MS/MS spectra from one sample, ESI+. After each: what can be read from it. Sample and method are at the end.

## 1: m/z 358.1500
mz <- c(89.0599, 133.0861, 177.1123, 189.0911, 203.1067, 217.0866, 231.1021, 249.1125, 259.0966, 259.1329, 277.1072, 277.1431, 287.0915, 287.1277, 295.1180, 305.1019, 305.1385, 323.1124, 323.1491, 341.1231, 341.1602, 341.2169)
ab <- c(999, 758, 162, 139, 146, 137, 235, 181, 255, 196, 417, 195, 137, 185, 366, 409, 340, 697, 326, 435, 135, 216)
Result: C16H24NO8+; most likely C16H20O8 as [M+NH4]+. No structure assigned. Confidence 0.99. Elutes at 3.9 min.
Peak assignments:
m/z 341.1231 C16H21O8+ loss of NH3
m/z 323.1124 C16H19O7+ loss of H2O + NH3
m/z 305.1019 C16H17O6+ loss of 2 H2O + NH3
m/z 295.1180 C15H19O6+ loss of CH5NO2
m/z 287.0915 C16H15O5+ loss of H9NO3
m/z 277.1072 C15H17O5+ loss of CH7NO3
m/z 259.0966 C15H15O4+ loss of CH9NO4
m/z 249.1125 C14H17O4+
m/z 231.1021 C14H15O3+
m/z 217.0866 C13H13O3+
m/z 203.1067 C13H15O2+
m/z 189.0911 C12H13O2+
m/z 177.1123 C8H17O4+
m/z 133.0861 C6H13O3+
m/z 89.0599 C4H9O2+

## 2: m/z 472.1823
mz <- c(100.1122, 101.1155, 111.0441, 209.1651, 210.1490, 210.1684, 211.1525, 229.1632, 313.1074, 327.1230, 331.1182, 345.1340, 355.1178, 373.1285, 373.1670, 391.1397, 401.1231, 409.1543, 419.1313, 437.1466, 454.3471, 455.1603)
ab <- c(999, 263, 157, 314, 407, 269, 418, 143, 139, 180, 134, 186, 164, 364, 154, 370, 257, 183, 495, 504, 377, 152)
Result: Composition C21H30NO11+; not identified further. Confidence 0.97. Elutes at 3.9 min.
Peak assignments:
m/z 401.1231 C21H21O8+ loss of H9NO3
m/z 391.1397 C20H23O8+ loss of CH7NO3
m/z 373.1285 C20H21O7+ loss of CH9NO4
m/z 355.1178 C20H19O6+
m/z 345.1340 C19H21O6+
m/z 331.1182 C18H19O6+
m/z 327.1230 C19H19O5+
m/z 313.1074 C18H17O5+
m/z 210.1490 C12H20NO2+
m/z 111.0441 C6H7O2+

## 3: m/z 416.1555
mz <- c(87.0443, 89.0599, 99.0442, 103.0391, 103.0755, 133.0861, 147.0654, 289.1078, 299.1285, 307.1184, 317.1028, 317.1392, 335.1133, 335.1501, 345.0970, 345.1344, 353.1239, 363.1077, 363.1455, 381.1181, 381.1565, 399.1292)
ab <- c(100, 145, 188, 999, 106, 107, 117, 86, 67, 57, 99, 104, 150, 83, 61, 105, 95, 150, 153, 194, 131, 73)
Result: C18H26NO10+; most likely C18H22O10 as [M+NH4]+. No structure assigned. Confidence 0.96. Elutes at 3.8 min.
Peak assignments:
m/z 399.1292 C18H23O10+ loss of NH3
m/z 381.1181 C18H21O9+ loss of H2O + NH3
m/z 363.1077 C18H19O8+ loss of 2 H2O + NH3
m/z 353.1239 C17H21O8+ loss of CH5NO2
m/z 345.0970 C18H17O7+ loss of H9NO3
m/z 335.1133 C17H19O7+ loss of CH7NO3
m/z 317.1028 C17H17O6+ loss of CH9NO4
m/z 307.1184 C16H19O6+
m/z 289.1078 C16H17O5+
m/z 147.0654 C6H11O4+
m/z 133.0861 C6H13O3+
m/z 103.0755 C5H11O2+
m/z 103.0391 C4H7O3+
m/z 99.0442 C5H7O2+
m/z 89.0599 C4H9O2+
m/z 87.0443 C4H7O2+

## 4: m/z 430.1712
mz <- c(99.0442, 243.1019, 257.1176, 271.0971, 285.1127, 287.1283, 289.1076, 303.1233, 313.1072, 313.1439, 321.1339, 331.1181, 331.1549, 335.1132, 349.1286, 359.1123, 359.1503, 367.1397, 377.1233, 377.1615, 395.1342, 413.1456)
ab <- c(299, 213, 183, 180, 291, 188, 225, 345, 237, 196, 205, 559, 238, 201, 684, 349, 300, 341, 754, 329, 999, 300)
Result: C19H28NO10+; most likely C19H24O10 as [M+NH4]+. No structure assigned. Confidence 0.98. Elutes at 3.9 min.
Peak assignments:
m/z 413.1456 C19H25O10+ loss of NH3
m/z 395.1342 C19H23O9+ loss of H2O + NH3
m/z 377.1233 C19H21O8+ loss of 2 H2O + NH3
m/z 367.1397 C18H23O8+ loss of CH5NO2
m/z 359.1123 C19H19O7+ loss of H9NO3
m/z 349.1286 C18H21O7+ loss of CH7NO3
m/z 335.1132 C17H19O7+ loss of C2H9NO3
m/z 331.1181 C18H19O6+ loss of CH9NO4
m/z 321.1339 C17H21O6+
m/z 313.1072 C18H17O5+
m/z 303.1233 C17H19O5+
m/z 289.1076 C16H17O5+
m/z 287.1283 C17H19O4+
m/z 285.1127 C17H17O4+
m/z 271.0971 C16H15O4+
m/z 257.1176 C16H17O3+
m/z 99.0442 C5H7O2+

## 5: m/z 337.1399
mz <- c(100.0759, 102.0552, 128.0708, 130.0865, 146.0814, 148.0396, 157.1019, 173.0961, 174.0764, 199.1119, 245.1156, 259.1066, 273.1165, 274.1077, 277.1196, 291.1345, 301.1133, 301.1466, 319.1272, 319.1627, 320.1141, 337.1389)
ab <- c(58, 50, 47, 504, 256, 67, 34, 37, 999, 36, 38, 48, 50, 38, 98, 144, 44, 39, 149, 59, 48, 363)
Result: Composition C16H21N2O6+; not identified further. Confidence 0.99. Elutes at 3.9 min.
Peak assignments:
m/z 337.1389 C16H21N2O6+ (precursor)
m/z 320.1141 C16H18NO6+ loss of NH3
m/z 291.1345 C15H19N2O4+ loss of CH2O2
m/z 277.1196 C14H17N2O4+ loss of C2H4O2
m/z 174.0764 C7H12NO4+
m/z 148.0396 C8H6NO2+
m/z 146.0814 C6H12NO3+
m/z 130.0865 C6H12NO2+
m/z 128.0708 C6H10NO2+
m/z 102.0552 C4H8NO2+
m/z 100.0759 C5H10NO+

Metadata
Source given for the study: environmental samples
Mass spectrometer: Q Exactive
Study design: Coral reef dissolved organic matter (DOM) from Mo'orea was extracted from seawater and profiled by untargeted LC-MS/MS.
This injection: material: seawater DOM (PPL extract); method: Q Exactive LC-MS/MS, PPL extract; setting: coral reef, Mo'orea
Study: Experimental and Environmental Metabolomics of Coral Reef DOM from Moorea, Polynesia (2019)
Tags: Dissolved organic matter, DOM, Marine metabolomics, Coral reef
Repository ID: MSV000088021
